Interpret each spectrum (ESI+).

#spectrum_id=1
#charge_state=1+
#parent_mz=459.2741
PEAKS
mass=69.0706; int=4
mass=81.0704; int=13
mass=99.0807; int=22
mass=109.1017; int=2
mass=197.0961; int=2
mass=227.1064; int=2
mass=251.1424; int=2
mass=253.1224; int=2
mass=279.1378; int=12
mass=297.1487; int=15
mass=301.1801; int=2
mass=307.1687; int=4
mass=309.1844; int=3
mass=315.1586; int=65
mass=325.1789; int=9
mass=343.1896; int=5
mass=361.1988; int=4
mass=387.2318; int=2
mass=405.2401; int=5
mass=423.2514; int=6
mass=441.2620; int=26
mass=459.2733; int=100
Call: The ion is C27H39O6+. Class: Steroids and steroid derivatives. (p = 0.97). Elutes at 257 s.
Peak formulas, by exact mass: 69.0706 C5H9+ | 81.0704 C6H9+ | 99.0807 C6H11O+ | 297.1487 C19H21O3+ | 315.1586 C19H23O4+ | 325.1789 C21H25O3+ | 343.1896 C21H27O4+ | 423.2514 C27H35O4+ | 441.2620 C27H37O5+ | 459.2733 C27H39O6+ precursor

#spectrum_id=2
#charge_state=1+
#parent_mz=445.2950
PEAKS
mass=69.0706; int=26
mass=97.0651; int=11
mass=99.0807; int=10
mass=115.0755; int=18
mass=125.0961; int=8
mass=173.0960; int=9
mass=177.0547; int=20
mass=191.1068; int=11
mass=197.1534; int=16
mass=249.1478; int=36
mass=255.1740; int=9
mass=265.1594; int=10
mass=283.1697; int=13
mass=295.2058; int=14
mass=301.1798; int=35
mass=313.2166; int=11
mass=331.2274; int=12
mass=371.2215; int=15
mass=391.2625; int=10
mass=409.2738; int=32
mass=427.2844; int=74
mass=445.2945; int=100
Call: The ion is C27H41O5+. Class: Steroids and steroid derivatives. (p = 1.00). Elutes at 252 s.
Peak formulas, by exact mass: 69.0706 C5H9+ | 97.0651 C6H9O+ | 99.0807 C6H11O+ | 115.0755 C6H11O2+ | 125.0961 C8H13O+ | 173.0960 C12H13O+ | 177.0547 C10H9O3+ | 191.1068 C12H15O2+ | 197.1534 C12H21O2+ | 249.1478 C15H21O3+ | 255.1740 C18H23O+ | 283.1697 C19H23O2+ | 295.2058 C21H27O+ | 301.1798 C19H25O3+ | 313.2166 C21H29O2+ | 331.2274 C21H31O3+ | 371.2215 C23H31O4+ | 391.2625 C27H35O2+ | 409.2738 C27H37O3+ | 427.2844 C27H39O4+ | 445.2945 C27H41O5+ precursor

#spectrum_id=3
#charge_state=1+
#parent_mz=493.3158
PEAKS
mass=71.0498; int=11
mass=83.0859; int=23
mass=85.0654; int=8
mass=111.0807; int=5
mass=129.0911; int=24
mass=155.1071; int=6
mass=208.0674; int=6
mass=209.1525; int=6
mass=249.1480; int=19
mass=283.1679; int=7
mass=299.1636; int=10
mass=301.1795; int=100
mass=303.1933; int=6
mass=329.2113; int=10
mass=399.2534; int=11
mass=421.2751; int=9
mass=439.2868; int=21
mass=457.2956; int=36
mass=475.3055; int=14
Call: Level 2: C28H46O8 | [M+H-H2O]+ | CC(CC(O)C(C)(O)C1CCC2(O)C3=CC(=O)C4CC(O)C(O)CC4(C)C3CCC12C)C(C)(O)CO. Belongs to Lipids and lipid-like molecules > Steroids and steroid derivatives. Elutes at 254 s.
Peak formulas, by exact mass: 83.0859 C6H11+ | 129.0911 C7H13O2+ | 155.1071 C9H15O2+ | 301.1795 C19H25O3+ | 329.2113 C21H29O3+ | 399.2534 C25H35O4+ | 421.2751 C28H37O3+ | 439.2868 C28H39O4+ | 457.2956 C28H41O5+ | 475.3055 C28H43O6+

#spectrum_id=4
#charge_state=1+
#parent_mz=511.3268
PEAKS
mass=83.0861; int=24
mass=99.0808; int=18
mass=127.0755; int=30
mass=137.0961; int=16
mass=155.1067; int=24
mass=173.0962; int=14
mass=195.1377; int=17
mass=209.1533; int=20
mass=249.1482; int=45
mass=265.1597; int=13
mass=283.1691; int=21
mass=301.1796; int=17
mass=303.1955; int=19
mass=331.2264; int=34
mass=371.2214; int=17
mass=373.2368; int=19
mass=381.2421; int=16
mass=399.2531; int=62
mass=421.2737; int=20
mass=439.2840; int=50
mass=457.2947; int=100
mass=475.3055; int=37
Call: Level 3: C28H46O8 | [M+H]+ | CC(CC(O)C(C)(O)C1CCC2(O)C3=CC(=O)C4CC(O)C(O)CC4(C)C3CCC12C)C(C)(O)CO or isomer The spectrum does not separate it from CC(CC(O)C(C)(O)C1CCC2(O)C3=C(CCC12C)C1(C)CC(O)C(O)CC1C(=O)C3)C(C)(O)CO. Elutes at 253 s.
Peak formulas, by exact mass: 127.0755 C7H11O2+ | 155.1067 C9H15O2+ | 209.1533 C13H21O2+ | 249.1482 C15H21O3+ | 303.1955 C19H27O3+ | 331.2264 C21H31O3+ | 399.2531 C25H35O4+ | 421.2737 C28H37O3+ | 439.2840 C28H39O4+ | 457.2947 C28H41O5+ | 475.3055 C28H43O6+

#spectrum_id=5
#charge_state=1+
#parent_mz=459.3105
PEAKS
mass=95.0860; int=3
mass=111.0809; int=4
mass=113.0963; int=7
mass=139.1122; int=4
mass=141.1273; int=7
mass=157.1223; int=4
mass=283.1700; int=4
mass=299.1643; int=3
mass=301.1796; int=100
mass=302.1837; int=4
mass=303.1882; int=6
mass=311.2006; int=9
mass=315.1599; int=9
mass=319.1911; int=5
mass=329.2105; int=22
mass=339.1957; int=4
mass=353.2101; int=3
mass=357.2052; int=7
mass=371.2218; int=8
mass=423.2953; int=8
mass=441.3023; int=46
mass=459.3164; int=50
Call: The ion is C28H43O5+. Class: Steroids and steroid derivatives. (p = 0.99). Elutes at 259 s.
Peak formulas, by exact mass: 111.0809 C7H11O+ | 113.0963 C7H13O+ | 141.1273 C9H17O+ | 283.1700 C19H23O2+ | 301.1796 C19H25O3+ | 311.2006 C21H27O2+ | 315.1599 C19H23O4+ | 319.1911 C19H27O4+ | 329.2105 C21H29O3+ | 357.2052 C22H29O4+ | 371.2218 C23H31O4+ | 441.3023 C28H41O4+ | 459.3164 C28H43O5+ precursor

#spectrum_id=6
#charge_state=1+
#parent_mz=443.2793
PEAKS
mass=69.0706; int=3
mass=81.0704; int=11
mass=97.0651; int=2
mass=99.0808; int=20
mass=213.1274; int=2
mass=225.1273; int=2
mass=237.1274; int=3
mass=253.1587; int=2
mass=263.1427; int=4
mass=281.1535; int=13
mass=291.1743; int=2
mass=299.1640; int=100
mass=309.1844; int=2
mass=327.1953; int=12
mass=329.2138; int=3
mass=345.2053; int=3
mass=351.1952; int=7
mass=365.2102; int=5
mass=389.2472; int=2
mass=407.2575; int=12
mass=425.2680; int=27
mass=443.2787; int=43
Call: The ion is C27H39O5+. Class: Steroids and steroid derivatives. (p = 1.00). Elutes at 259 s.
Peak formulas, by exact mass: 81.0704 C6H9+ | 99.0808 C6H11O+ | 281.1535 C19H21O2+ | 299.1640 C19H23O3+ | 327.1953 C21H27O3+ | 365.2102 C24H29O3+ | 407.2575 C27H35O3+ | 425.2680 C27H37O4+ | 443.2787 C27H39O5+ precursor

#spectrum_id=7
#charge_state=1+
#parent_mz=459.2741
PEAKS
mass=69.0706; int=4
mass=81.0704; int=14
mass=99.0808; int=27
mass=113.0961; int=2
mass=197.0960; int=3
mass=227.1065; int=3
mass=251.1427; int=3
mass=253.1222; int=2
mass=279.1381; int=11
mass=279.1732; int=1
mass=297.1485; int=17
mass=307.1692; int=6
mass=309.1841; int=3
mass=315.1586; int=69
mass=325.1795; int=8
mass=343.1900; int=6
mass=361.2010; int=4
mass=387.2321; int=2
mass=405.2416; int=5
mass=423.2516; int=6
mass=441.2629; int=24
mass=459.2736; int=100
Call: The ion is C27H39O6+. Class: Steroids and steroid derivatives. (p = 0.97). Elutes at 256 s.
Peak formulas, by exact mass: 69.0706 C5H9+ | 81.0704 C6H9+ | 99.0808 C6H11O+ | 197.0960 C14H13O+ | 297.1485 C19H21O3+ | 309.1841 C21H25O2+ | 315.1586 C19H23O4+ | 325.1795 C21H25O3+ | 343.1900 C21H27O4+ | 361.2010 C21H29O5+ | 405.2416 C27H33O3+ | 423.2516 C27H35O4+ | 441.2629 C27H37O5+ | 459.2736 C27H39O6+ precursor

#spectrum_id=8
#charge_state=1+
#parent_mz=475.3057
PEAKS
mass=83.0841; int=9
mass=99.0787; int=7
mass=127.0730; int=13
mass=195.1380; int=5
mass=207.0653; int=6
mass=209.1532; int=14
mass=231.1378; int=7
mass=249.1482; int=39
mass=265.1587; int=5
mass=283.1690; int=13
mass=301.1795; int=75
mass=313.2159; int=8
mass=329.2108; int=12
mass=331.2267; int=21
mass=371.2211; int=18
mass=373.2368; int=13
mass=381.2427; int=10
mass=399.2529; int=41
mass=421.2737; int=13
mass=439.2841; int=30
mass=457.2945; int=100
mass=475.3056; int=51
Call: The ion is C28H43O6+. Class: Steroids and steroid derivatives. (p = 1.00). Elutes at 253 s.
Peak formulas, by exact mass: 195.1380 C12H19O2+ | 207.0653 C11H11O4+ | 209.1532 C13H21O2+ | 231.1378 C15H19O2+ | 249.1482 C15H21O3+ | 283.1690 C19H23O2+ | 301.1795 C19H25O3+ | 313.2159 C21H29O2+ | 329.2108 C21H29O3+ | 331.2267 C21H31O3+ | 371.2211 C23H31O4+ | 373.2368 C23H33O4+ | 381.2427 C25H33O3+ | 399.2529 C25H35O4+ | 421.2737 C28H37O3+ | 439.2841 C28H39O4+ | 457.2945 C28H41O5+ | 475.3056 C28H43O6+ precursor

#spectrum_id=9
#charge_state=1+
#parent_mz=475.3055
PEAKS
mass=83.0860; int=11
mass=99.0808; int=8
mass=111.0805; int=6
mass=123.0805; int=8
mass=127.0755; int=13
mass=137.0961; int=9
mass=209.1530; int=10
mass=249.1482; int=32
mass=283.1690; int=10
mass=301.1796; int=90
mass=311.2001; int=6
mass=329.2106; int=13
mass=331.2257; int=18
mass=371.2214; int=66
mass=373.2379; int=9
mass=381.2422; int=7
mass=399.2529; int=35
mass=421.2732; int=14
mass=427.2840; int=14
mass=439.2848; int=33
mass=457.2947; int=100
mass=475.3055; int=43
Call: The ion is C28H43O6+. Class: Steroids and steroid derivatives. (p = 1.00). Elutes at 257 s.
Peak formulas, by exact mass: 83.0860 C6H11+ | 99.0808 C6H11O+ | 111.0805 C7H11O+ | 123.0805 C8H11O+ | 127.0755 C7H11O2+ | 137.0961 C9H13O+ | 209.1530 C13H21O2+ | 249.1482 C15H21O3+ | 283.1690 C19H23O2+ | 301.1796 C19H25O3+ | 311.2001 C21H27O2+ | 329.2106 C21H29O3+ | 331.2257 C21H31O3+ | 371.2214 C23H31O4+ | 373.2379 C23H33O4+ | 381.2422 C25H33O3+ | 399.2529 C25H35O4+ | 421.2732 C28H37O3+ | 427.2840 C27H39O4+ | 439.2848 C28H39O4+ | 457.2947 C28H41O5+ | 475.3055 C28H43O6+ precursor

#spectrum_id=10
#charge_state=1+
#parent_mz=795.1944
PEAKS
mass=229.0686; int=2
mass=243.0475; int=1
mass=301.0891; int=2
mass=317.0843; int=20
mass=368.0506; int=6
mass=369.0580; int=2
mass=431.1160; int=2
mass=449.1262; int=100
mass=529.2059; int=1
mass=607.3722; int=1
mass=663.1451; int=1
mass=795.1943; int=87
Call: C33H40NaO21+; most likely C33H40O21 as [M+Na]+. No structure assigned. Class: Flavonoids. (p = 0.96). Elutes at 256 s.
Peak formulas, by exact mass: 317.0843 C11H18NaO9+ | 449.1262 C16H26NaO13+ | 795.1943 C33H40NaO21+ precursor

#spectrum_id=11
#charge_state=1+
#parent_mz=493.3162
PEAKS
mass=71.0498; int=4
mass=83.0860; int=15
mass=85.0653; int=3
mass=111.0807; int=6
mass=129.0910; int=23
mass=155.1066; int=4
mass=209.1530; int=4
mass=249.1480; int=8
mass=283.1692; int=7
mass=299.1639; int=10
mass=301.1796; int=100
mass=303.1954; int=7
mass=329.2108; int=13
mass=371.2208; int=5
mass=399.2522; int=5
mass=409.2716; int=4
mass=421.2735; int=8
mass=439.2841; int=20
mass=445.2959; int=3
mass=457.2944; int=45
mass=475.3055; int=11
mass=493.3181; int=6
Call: C28H46O8, [M+H-H2O]+, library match (level 2). SMILES CC(CC(O)C(C)(O)C1CCC2(O)C3=CC(=O)C4CC(O)C(O)CC4(C)C3CCC12C)C(C)(O)CO. Compound class: Lipids and lipid-like molecules > Steroids and steroid derivatives. Elutes at 257 s.
Peak formulas, by exact mass: 83.0860 C6H11+ | 129.0910 C7H13O2+ | 155.1066 C9H15O2+ | 301.1796 C19H25O3+ | 303.1954 C19H27O3+ | 329.2108 C21H29O3+ | 399.2522 C25H35O4+ | 421.2735 C28H37O3+ | 439.2841 C28H39O4+ | 457.2944 C28H41O5+ | 475.3055 C28H43O6+ | 493.3181 C28H45O7+ precursor

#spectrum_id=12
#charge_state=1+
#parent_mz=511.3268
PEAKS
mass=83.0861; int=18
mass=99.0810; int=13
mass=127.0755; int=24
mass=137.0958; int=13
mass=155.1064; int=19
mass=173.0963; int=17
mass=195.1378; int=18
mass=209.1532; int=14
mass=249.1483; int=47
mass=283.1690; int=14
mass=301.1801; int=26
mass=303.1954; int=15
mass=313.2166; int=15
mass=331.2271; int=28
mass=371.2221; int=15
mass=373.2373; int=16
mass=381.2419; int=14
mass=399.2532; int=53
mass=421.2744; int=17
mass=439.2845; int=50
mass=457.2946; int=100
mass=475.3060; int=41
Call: [M+H]+ of C28H46O8; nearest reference CC(CC(O)C(C)(O)C1CCC2(O)C3=CC(=O)C4CC(O)C(O)CC4(C)C3CCC12C)C(C)(O)CO, or a close isomer. Compound class: Lipids and lipid-like molecules > Steroids and steroid derivatives. Elutes at 254 s.
Peak formulas, by exact mass: 127.0755 C7H11O2+ | 155.1064 C9H15O2+ | 209.1532 C13H21O2+ | 249.1483 C15H21O3+ | 303.1954 C19H27O3+ | 331.2271 C21H31O3+ | 399.2532 C25H35O4+ | 421.2744 C28H37O3+ | 439.2845 C28H39O4+ | 457.2946 C28H41O5+ | 475.3060 C28H43O6+

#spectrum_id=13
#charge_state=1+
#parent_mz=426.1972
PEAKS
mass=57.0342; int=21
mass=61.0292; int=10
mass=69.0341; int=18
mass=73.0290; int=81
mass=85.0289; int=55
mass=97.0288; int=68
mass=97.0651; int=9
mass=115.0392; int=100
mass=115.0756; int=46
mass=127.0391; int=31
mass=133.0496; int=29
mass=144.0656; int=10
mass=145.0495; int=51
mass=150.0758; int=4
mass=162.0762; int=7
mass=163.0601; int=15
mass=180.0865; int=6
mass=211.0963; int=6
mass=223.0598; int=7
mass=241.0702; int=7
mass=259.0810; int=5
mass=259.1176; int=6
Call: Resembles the [M+NH4]+ spectrum of 3-Hexenylvicianoside (CCC=CCCOC1OC(COC2OCC(O)C(O)C2O)C(O)C(O)C1O, m/z 412.2177); the precursor differs by +O -H2. Likely C17H28O11, observed as [M+NH4]+. Most simply CH2 oxidized to a carbonyl, position undetermined. The scaffold is a hypothesis. Elutes at 253 s.
Peak formulas, by exact mass: 57.0342 C3H5O+ | 61.0292 C2H5O2+ | 69.0341 C4H5O+ | 73.0290 C3H5O2+ | 85.0289 C4H5O2+ | 97.0288 C5H5O2+ | 97.0651 C6H9O+ | 115.0392 C5H7O3+ | 115.0756 C6H11O2+ | 127.0391 C6H7O3+ | 133.0496 C5H9O4+ | 145.0495 C6H9O4+ | 150.0758 C5H12NO4+ | 163.0601 C6H11O5+ | 211.0963 C11H15O4+ | 223.0598 C11H11O5+ | 259.1176 C12H19O6+

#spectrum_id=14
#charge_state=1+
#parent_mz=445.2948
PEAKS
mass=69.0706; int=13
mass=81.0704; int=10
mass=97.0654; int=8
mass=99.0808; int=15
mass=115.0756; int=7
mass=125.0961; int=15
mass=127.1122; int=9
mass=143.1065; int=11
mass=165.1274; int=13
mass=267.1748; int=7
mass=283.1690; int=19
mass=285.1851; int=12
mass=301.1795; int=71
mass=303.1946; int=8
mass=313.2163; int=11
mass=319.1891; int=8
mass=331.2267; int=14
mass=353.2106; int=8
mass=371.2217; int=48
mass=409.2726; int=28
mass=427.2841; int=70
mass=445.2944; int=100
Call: The ion is C27H41O5+. (p = 1.00). Elutes at 258 s.
Peak formulas, by exact mass: 69.0706 C5H9+ | 81.0704 C6H9+ | 97.0654 C6H9O+ | 99.0808 C6H11O+ | 115.0756 C6H11O2+ | 125.0961 C8H13O+ | 127.1122 C8H15O+ | 143.1065 C8H15O2+ | 165.1274 C11H17O+ | 267.1748 C19H23O+ | 283.1690 C19H23O2+ | 285.1851 C19H25O2+ | 301.1795 C19H25O3+ | 303.1946 C19H27O3+ | 313.2163 C21H29O2+ | 319.1891 C19H27O4+ | 331.2267 C21H31O3+ | 371.2217 C23H31O4+ | 409.2726 C27H37O3+ | 427.2841 C27H39O4+ | 445.2944 C27H41O5+ precursor

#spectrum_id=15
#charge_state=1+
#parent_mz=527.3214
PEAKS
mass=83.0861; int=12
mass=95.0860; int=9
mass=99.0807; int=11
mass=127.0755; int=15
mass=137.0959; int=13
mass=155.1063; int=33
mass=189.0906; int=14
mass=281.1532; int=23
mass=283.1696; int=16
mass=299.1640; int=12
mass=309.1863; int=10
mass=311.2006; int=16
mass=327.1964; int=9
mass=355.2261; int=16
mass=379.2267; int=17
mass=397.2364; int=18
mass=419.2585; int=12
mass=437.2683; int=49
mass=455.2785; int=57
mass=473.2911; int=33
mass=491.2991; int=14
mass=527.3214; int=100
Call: C28H47O9+; most likely C28H46O9 as [M+H]+. No structure assigned. Class: Steroids and steroid derivatives. (p = 0.93). Elutes at 255 s.
Peak formulas, by exact mass: 83.0861 C6H11+ | 95.0860 C7H11+ | 99.0807 C6H11O+ | 127.0755 C7H11O2+ | 137.0959 C9H13O+ | 155.1063 C9H15O2+ | 189.0906 C12H13O2+ | 281.1532 C19H21O2+ | 283.1696 C19H23O2+ | 379.2267 C25H31O3+ | 397.2364 C25H33O4+ | 437.2683 C28H37O4+ | 455.2785 C28H39O5+ | 473.2911 C28H41O6+ | 491.2991 C28H43O7+ | 527.3214 C28H47O9+ precursor

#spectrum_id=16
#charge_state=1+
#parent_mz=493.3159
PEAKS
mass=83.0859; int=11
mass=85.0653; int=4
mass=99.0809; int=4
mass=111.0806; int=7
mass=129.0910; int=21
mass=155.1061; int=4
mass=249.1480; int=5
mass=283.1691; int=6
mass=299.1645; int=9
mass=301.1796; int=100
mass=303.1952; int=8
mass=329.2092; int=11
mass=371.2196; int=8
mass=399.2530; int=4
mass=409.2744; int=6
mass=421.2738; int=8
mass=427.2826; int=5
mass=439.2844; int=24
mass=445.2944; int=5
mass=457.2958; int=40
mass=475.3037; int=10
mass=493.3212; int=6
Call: The ion is C28H45O7+. Class: Steroids and steroid derivatives. (p = 1.00). Elutes at 258 s.
Peak formulas, by exact mass: 83.0859 C6H11+ | 111.0806 C7H11O+ | 129.0910 C7H13O2+ | 155.1061 C9H15O2+ | 249.1480 C15H21O3+ | 301.1796 C19H25O3+ | 303.1952 C19H27O3+ | 399.2530 C25H35O4+ | 409.2744 C27H37O3+ | 421.2738 C28H37O3+ | 427.2826 C27H39O4+ | 439.2844 C28H39O4+ | 445.2944 C27H41O5+ | 457.2958 C28H41O5+ | 475.3037 C28H43O6+ | 493.3212 C28H45O7+ precursor

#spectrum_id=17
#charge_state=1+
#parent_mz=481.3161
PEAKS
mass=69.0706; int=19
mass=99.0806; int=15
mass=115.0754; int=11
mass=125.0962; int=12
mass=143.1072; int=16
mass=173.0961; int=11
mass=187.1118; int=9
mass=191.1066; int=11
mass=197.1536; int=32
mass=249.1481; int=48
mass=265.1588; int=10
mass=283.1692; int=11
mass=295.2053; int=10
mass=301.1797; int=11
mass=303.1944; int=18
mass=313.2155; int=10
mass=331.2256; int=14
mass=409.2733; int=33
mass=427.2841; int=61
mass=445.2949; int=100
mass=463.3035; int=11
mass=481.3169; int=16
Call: C27H45O7+; most likely C27H44O7 as [M+H]+. No structure assigned. (p = 0.99). Elutes at 253 s.
Structure candidates for C27H44O7 [M+H]+, most likely first: Ecdysterone, CC(C)(O)CCC(O)C(C)(O)C1CCC2(O)C3=CC(=O)C4CC(O)C(O)CC4(C)C3CCC12C 0.08 | 25S-Inokosterone, CC(CO)CCC(O)C(C)(O)C1CCC2(O)C3=CC(=O)C4CC(O)C(O)CC4(C)C3CCC12C 0.03 | something else 0.89
Peak formulas, by exact mass: 69.0706 C5H9+ | 99.0806 C6H11O+ | 115.0754 C6H11O2+ | 125.0962 C8H13O+ | 143.1072 C8H15O2+ | 173.0961 C12H13O+ | 187.1118 C13H15O+ | 191.1066 C12H15O2+ | 197.1536 C12H21O2+ | 249.1481 C15H21O3+ | 303.1944 C19H27O3+ | 331.2256 C21H31O3+ | 409.2733 C27H37O3+ | 427.2841 C27H39O4+ | 445.2949 C27H41O5+ | 463.3035 C27H43O6+ | 481.3169 C27H45O7+ precursor

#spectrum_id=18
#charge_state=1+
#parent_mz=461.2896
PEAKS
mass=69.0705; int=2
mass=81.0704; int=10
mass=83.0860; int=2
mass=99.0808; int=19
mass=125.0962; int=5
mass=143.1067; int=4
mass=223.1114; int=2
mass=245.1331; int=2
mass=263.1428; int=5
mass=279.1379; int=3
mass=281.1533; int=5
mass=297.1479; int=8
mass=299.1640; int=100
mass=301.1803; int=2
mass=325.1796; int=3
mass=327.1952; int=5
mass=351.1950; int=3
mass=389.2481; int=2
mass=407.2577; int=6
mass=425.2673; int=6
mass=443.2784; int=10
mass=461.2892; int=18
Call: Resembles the [M+H-H2O]+ spectrum of Ecdysterone (CC(C)(O)CCC(O)C(C)(O)C1CCC2(O)C3=CC(=O)C4CC(O)C(O)CC4(C)C3CCC12C, m/z 463.3054); the precursor differs by -H2. That gives C27H41O6+. The link is tentative. Elutes at 259 s.
Peak formulas, by exact mass: 69.0705 C5H9+ | 81.0704 C6H9+ | 99.0808 C6H11O+ | 125.0962 C8H13O+ | 143.1067 C8H15O2+ | 223.1114 C16H15O+ | 299.1640 C19H23O3+ | 301.1803 C19H25O3+ | 327.1952 C21H27O3+ | 407.2577 C27H35O3+ | 425.2673 C27H37O4+ | 443.2784 C27H39O5+ | 461.2892 C27H41O6+ precursor

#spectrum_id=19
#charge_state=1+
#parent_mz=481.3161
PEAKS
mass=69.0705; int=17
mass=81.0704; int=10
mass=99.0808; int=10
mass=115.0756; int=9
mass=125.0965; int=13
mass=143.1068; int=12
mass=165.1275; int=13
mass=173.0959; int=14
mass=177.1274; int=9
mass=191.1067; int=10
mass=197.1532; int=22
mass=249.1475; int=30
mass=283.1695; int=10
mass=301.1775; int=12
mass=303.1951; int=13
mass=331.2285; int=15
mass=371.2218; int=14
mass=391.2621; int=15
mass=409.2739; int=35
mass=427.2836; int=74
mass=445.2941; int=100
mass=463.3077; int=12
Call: C27H45O7+; most likely C27H44O7 as [M+H]+. No structure assigned. Class: Steroids and steroid derivatives. (p = 0.99). Elutes at 252 s.
Structure candidates for C27H44O7 [M+H]+, most likely first: Ecdysterone, CC(C)(O)CCC(O)C(C)(O)C1CCC2(O)C3=CC(=O)C4CC(O)C(O)CC4(C)C3CCC12C 0.08 | 25S-Inokosterone, CC(CO)CCC(O)C(C)(O)C1CCC2(O)C3=CC(=O)C4CC(O)C(O)CC4(C)C3CCC12C 0.03 | something else 0.89
Peak formulas, by exact mass: 69.0705 C5H9+ | 81.0704 C6H9+ | 99.0808 C6H11O+ | 115.0756 C6H11O2+ | 125.0965 C8H13O+ | 143.1068 C8H15O2+ | 165.1275 C11H17O+ | 173.0959 C12H13O+ | 177.1274 C12H17O+ | 191.1067 C12H15O2+ | 197.1532 C12H21O2+ | 249.1475 C15H21O3+ | 303.1951 C19H27O3+ | 331.2285 C21H31O3+ | 391.2621 C27H35O2+ | 409.2739 C27H37O3+ | 427.2836 C27H39O4+ | 445.2941 C27H41O5+ | 463.3077 C27H43O6+

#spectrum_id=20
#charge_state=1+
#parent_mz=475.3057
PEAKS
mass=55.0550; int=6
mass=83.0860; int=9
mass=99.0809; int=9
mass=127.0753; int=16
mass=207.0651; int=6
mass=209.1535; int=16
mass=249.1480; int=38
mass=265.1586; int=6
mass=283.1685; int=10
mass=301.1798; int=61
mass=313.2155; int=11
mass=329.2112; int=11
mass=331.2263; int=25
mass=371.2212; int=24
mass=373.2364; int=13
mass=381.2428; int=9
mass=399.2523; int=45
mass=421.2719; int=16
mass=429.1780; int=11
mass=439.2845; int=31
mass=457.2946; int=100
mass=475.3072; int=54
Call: The ion is C28H43O6+. Class: Steroids and steroid derivatives. (p = 1.00). Elutes at 254 s.
Peak formulas, by exact mass: 55.0550 C4H7+ | 83.0860 C6H11+ | 99.0809 C6H11O+ | 127.0753 C7H11O2+ | 207.0651 C11H11O4+ | 209.1535 C13H21O2+ | 249.1480 C15H21O3+ | 283.1685 C19H23O2+ | 301.1798 C19H25O3+ | 313.2155 C21H29O2+ | 329.2112 C21H29O3+ | 331.2263 C21H31O3+ | 371.2212 C23H31O4+ | 373.2364 C23H33O4+ | 381.2428 C25H33O3+ | 399.2523 C25H35O4+ | 439.2845 C28H39O4+ | 457.2946 C28H41O5+ | 475.3072 C28H43O6+ precursor

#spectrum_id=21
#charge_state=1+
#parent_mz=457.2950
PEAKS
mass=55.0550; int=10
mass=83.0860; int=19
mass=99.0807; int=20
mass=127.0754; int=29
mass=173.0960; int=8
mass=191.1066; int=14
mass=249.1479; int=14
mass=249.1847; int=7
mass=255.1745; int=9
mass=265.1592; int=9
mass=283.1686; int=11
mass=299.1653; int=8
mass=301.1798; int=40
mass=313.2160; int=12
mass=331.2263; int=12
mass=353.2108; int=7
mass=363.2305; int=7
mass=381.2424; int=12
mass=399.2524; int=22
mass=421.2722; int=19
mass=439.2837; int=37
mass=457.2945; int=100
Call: The ion is C28H41O5+. Class: Steroids and steroid derivatives. (p = 0.99). Elutes at 253 s.
Peak formulas, by exact mass: 55.0550 C4H7+ | 83.0860 C6H11+ | 99.0807 C6H11O+ | 127.0754 C7H11O2+ | 173.0960 C12H13O+ | 191.1066 C12H15O2+ | 249.1479 C15H21O3+ | 249.1847 C16H25O2+ | 255.1745 C18H23O+ | 265.1592 C19H21O+ | 283.1686 C19H23O2+ | 299.1653 C19H23O3+ | 301.1798 C19H25O3+ | 313.2160 C21H29O2+ | 331.2263 C21H31O3+ | 353.2108 C23H29O3+ | 363.2305 C25H31O2+ | 381.2424 C25H33O3+ | 399.2524 C25H35O4+ | 421.2722 C28H37O3+ | 439.2837 C28H39O4+ | 457.2945 C28H41O5+ precursor

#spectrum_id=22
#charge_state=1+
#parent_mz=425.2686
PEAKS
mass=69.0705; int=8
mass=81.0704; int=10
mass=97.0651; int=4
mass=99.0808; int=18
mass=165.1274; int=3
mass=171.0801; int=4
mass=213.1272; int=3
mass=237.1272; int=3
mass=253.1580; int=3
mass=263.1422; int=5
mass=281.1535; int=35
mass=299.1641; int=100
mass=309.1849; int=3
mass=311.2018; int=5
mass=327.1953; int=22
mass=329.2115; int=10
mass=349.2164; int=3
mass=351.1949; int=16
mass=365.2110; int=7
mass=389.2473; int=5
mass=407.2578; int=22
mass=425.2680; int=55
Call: The ion is C27H37O4+. (p = 0.98). Elutes at 259 s.
Peak formulas, by exact mass: 69.0705 C5H9+ | 81.0704 C6H9+ | 99.0808 C6H11O+ | 263.1422 C19H19O+ | 281.1535 C19H21O2+ | 299.1641 C19H23O3+ | 311.2018 C21H27O2+ | 327.1953 C21H27O3+ | 329.2115 C21H29O3+ | 351.1949 C23H27O3+ | 365.2110 C24H29O3+ | 389.2473 C27H33O2+ | 407.2578 C27H35O3+ | 425.2680 C27H37O4+ precursor

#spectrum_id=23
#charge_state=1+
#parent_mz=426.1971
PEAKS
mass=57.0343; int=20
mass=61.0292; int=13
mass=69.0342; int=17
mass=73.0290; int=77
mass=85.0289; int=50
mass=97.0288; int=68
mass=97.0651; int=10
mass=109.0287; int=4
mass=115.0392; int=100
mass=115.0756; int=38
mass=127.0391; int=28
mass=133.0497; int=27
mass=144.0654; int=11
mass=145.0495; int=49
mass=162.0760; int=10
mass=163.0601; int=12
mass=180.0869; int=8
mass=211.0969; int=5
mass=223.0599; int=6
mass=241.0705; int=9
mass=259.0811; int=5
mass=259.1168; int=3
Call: Level 3: related to the [M+NH4]+ ion of 3-Hexenylvicianoside, CCC=CCCOC1OC(COC2OCC(O)C(O)C2O)C(O)C(O)C1O, with +O -H2 (+13.9793 Da). Formula C17H28O11, [M+NH4]+. Suggests CH2 oxidized to a carbonyl. The formula is firmer than the structure. Elutes at 252 s.
Peak formulas, by exact mass: 57.0343 C3H5O+ | 61.0292 C2H5O2+ | 69.0342 C4H5O+ | 73.0290 C3H5O2+ | 85.0289 C4H5O2+ | 97.0288 C5H5O2+ | 97.0651 C6H9O+ | 109.0287 C6H5O2+ | 115.0392 C5H7O3+ | 115.0756 C6H11O2+ | 127.0391 C6H7O3+ | 133.0497 C5H9O4+ | 145.0495 C6H9O4+ | 163.0601 C6H11O5+ | 211.0969 C11H15O4+ | 223.0599 C11H11O5+ | 259.1168 C12H19O6+

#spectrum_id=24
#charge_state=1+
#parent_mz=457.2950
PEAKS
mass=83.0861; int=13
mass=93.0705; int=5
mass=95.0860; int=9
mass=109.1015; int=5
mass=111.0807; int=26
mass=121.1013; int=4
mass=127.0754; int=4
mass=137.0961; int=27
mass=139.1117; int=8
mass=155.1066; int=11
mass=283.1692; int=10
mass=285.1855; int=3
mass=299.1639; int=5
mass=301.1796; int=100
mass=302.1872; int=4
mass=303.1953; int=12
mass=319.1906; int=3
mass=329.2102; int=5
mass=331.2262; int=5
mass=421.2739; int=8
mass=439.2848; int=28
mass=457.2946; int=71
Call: The ion is C28H41O5+. Class: Steroids and steroid derivatives. (p = 1.00). Elutes at 260 s.
Peak formulas, by exact mass: 83.0861 C6H11+ | 93.0705 C7H9+ | 95.0860 C7H11+ | 109.1015 C8H13+ | 111.0807 C7H11O+ | 137.0961 C9H13O+ | 139.1117 C9H15O+ | 155.1066 C9H15O2+ | 283.1692 C19H23O2+ | 299.1639 C19H23O3+ | 301.1796 C19H25O3+ | 303.1953 C19H27O3+ | 329.2102 C21H29O3+ | 331.2262 C21H31O3+ | 421.2739 C28H37O3+ | 439.2848 C28H39O4+ | 457.2946 C28H41O5+ precursor

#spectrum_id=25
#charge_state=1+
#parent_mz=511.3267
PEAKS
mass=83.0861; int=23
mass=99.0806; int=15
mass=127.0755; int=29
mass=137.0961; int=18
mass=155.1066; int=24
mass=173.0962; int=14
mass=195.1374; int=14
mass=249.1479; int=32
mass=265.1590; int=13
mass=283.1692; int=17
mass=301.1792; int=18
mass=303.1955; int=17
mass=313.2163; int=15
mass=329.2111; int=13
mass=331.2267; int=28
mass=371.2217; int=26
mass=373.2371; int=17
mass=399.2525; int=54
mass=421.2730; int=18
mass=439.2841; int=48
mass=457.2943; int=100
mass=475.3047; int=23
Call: C28H46O8, [M+H]+: CC(CC(O)C(C)(O)C1CCC2(O)C3=CC(=O)C4CC(O)C(O)CC4(C)C3CCC12C)C(C)(O)CO or an isomer (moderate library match). Could also be CC(CC(O)C(C)(O)C1CCC2(O)C3=C(CCC12C)C1(C)CC(O)C(O)CC1C(=O)C3)C(C)(O)CO. Belongs to Lipids and lipid-like molecules / Steroids and steroid derivatives. Elutes at 257 s.
Peak formulas, by exact mass: 127.0755 C7H11O2+ | 155.1066 C9H15O2+ | 249.1479 C15H21O3+ | 303.1955 C19H27O3+ | 331.2267 C21H31O3+ | 399.2525 C25H35O4+ | 421.2730 C28H37O3+ | 439.2841 C28H39O4+ | 457.2943 C28H41O5+ | 475.3047 C28H43O6+

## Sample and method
Organism or sample type: Atriplex canescens
Acquired on: Orbitrap Fusion
Setting: botanical garden, adult live plants
Material: leaf
Project: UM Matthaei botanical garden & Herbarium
Tags: Plant peptides
Repository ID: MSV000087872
